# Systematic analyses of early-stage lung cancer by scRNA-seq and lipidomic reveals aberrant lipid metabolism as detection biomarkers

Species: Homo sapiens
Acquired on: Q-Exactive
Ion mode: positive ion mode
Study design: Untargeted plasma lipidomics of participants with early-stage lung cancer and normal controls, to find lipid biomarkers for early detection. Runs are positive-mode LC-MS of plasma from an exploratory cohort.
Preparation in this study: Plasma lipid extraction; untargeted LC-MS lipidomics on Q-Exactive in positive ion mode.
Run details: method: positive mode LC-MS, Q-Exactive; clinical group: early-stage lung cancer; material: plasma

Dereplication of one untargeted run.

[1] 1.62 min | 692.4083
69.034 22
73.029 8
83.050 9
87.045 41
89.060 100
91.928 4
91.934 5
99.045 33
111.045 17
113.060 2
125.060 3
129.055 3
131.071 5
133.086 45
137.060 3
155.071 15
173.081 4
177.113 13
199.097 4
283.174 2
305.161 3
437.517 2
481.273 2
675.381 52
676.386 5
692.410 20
Likely formula C30H58O16 ([M+NH4]+, ion C30H62NO16+).
Assigned peaks: 692.410 C30H62NO16+ precursor; 675.381 C30H59O16+ (NH3 lost); 199.097 C10H15O4+; 177.113 C8H17O4+; 173.081 C8H13O4+; 155.071 C8H11O3+; 133.086 C6H13O3+; 131.071 C6H11O3+; 111.045 C6H7O2+; 99.045 C5H7O2+; 89.060 C4H9O2+; 87.045 C4H7O2+; 83.050 C5H7O+; 73.029 C3H5O2+; 69.034 C4H5O+

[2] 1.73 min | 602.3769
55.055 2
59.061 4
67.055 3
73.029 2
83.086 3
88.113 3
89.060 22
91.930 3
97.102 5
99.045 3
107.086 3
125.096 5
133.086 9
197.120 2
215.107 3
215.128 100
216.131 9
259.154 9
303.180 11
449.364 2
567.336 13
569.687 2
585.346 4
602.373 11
Likely formula C27H52O13 ([M+NH4]+, ion C27H56NO13+).
Assigned peaks: 602.373 C27H56NO13+ precursor; 567.336 C27H51O12+ (H2O + NH3 lost); 303.180 C15H27O6+; 259.154 C13H23O5+; 215.128 C11H19O4+; 133.086 C6H13O3+; 125.096 C8H13O+; 97.102 C7H13+; 89.060 C4H9O2+
Possible structures for C27H52O13 [M+NH4]+ (probability): O=C(O)CCCCCCCC(=O)OCCOCCOCCOCCOCCOCCOCCOCCOCCO (in silico) 0.15; O=C(CCCCCCCC(=O)OCCOCCOCCOCCOCCO)OCCOCCOCCOCCO (in silico) 0.07; not listed 0.78

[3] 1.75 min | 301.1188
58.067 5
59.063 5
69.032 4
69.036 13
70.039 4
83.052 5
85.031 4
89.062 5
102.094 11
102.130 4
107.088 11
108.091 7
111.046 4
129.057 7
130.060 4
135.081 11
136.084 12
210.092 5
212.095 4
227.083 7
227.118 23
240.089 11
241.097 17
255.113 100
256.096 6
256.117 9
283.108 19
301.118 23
Likely formula C16H16N2O4 ([M+H]+, ion C16H17N2O4+).
Assigned peaks: 301.118 C16H17N2O4+ precursor; 283.108 C16H15N2O3+ (H2O lost); 256.096 C15H14NO3+ (CH3NO lost); 255.113 C15H15N2O2+ (CH2O2 lost); 241.097 C14H13N2O2+ (C2H4O2 lost); 227.118 C14H15N2O+ (C2H2O3 lost); 227.083 C13H11N2O2+ (C3H6O2 lost); 210.092 C14H12NO+ (C2H5NO3 lost); 135.081 C9H11O+

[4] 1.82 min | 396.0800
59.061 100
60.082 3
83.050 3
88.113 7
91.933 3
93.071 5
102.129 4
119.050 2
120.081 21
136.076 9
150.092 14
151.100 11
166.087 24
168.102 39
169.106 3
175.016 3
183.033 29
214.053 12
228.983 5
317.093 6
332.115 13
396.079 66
Likely formula C17H18ClN3O4S ([M+H]+, ion C17H19ClN3O4S+).
Assigned peaks: 396.079 C17H19ClN3O4S+ precursor; 332.115 C17H19ClN3O2+ (O2S lost); 228.983 C8H6ClN2O2S+; 214.053 C9H12NO3S+; 183.033 C8H8ClN2O+; 168.102 C9H14NO2+; 166.087 C9H12NO2+; 150.092 C9H12NO+; 136.076 C8H10NO+; 120.081 C8H10N+; 93.071 C7H9+; 88.113 C5H14N+; 59.061 C2H7N2+

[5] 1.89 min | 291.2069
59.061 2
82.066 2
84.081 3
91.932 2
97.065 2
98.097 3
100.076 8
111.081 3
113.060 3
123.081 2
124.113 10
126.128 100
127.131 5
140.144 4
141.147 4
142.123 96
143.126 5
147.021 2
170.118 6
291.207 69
Likely formula C17H26N2O2 ([M+H]+, ion C17H27N2O2+).
Assigned peaks: 291.207 C17H27N2O2+ precursor; 170.118 C9H16NO2+; 142.123 C8H16NO+; 140.144 C9H18N+; 126.128 C8H16N+; 124.113 C8H14N+; 100.076 C5H10NO+

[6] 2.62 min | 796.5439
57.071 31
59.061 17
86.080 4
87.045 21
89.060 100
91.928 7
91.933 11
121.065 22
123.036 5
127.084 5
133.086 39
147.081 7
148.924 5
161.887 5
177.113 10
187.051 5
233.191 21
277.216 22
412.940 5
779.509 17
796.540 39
Likely formula C40H74O14 ([M+NH4]+, ion C40H78NO14+).
Assigned peaks: 796.540 C40H78NO14+ precursor; 277.216 C18H29O2+; 233.191 C16H25O+; 177.113 C8H17O4+; 147.081 C10H11O+; 133.086 C6H13O3+; 121.065 C8H9O+; 89.060 C4H9O2+; 87.045 C4H7O2+; 57.071 C4H9+
Possible structures for C40H74O14 [M+NH4]+ (probability): Triton X-100.13, CC(C)(C)CC(C)(C)c1ccc(OCCOCCOCCOCCOCCOCCOCCOCCOCCOCCOCCOCCOCCO)cc1 0.48; CCCCCCCCc1ccc(OCCOCCOCCOCCOCCOCCOCCOCCOCCOCCOCCOCCOCCO)cc1 0.15; not listed 0.37

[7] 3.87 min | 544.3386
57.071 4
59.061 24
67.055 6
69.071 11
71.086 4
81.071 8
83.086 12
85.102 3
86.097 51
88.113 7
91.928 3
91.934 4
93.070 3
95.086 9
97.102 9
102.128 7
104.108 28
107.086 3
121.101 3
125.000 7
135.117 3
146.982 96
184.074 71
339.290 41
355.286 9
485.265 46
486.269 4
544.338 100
The ion is C26H52NNaO7P+.
Assigned peaks: 544.338 C26H52NNaO7P+ precursor; 485.265 C23H43NaO7P+ (C3H9N lost); 146.982 C2H5NaO4P+; 104.108 C5H14NO+; 102.128 C6H16N+; 97.102 C7H13+; 95.086 C7H11+; 88.113 C5H14N+; 86.097 C5H12N+; 83.086 C6H11+; 81.071 C6H9+; 71.086 C5H11+; 69.071 C5H9+; 67.055 C5H7+

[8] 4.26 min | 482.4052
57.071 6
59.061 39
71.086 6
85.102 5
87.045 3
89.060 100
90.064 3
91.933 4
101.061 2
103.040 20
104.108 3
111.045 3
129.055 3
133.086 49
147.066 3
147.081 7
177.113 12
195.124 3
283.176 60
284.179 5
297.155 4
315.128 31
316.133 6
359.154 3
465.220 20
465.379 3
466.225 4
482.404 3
Likely formula C25H52O7 ([M+NH4]+, ion C25H56NO7+).
Assigned peaks: 482.404 C25H56NO7+ precursor; 283.176 C12H27O7+; 147.081 C10H11O+; 103.040 C4H7O3+; 85.102 C6H13+; 71.086 C5H11+; 57.071 C4H9+
Possible structures for C25H52O7 [M+NH4]+ (probability): CCCCCCCCCCCCCOCCOCCOCCOCCOCCOCCO 0.50; not listed 0.50

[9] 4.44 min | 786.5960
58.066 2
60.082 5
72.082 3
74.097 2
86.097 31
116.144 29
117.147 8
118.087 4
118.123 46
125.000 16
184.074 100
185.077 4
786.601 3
Level 3: C44H85NO8P | [M]+ | PC 36:2 or isomer.
Assigned peaks: 786.601 C44H85NO8P+ precursor; 184.074 C5H15NO4P+; 125.000 C2H6O4P+; 86.097 C5H12N+; 60.082 C3H10N+

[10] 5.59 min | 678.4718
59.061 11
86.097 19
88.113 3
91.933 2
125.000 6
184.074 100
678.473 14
The ion is C35H69NO9P+.
Assigned peaks: 678.473 C35H69NO9P+ precursor; 184.074 C5H15NO4P+; 125.000 C2H6O4P+; 86.097 C5H12N+

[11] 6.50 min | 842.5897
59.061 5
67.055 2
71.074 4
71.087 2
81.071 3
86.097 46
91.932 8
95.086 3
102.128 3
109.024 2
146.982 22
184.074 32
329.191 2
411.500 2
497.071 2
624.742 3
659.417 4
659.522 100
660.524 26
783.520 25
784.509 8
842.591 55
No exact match. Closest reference: PC 34:0 ([M+Na]+ 784.5827), shifted by +58.0055 (+C2H2O2). Formula C44H86NO10P, [M+Na]+. The scaffold is a hypothesis.
Assigned peaks: 842.591 C44H86NNaO10P+ precursor; 783.520 C41H77NaO10P+ (C3H9N lost); 146.982 C2H5NaO4P+; 95.086 C7H11+; 86.097 C5H12N+; 81.071 C6H9+

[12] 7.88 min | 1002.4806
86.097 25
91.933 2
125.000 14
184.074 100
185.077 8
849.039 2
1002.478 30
Not annotated.
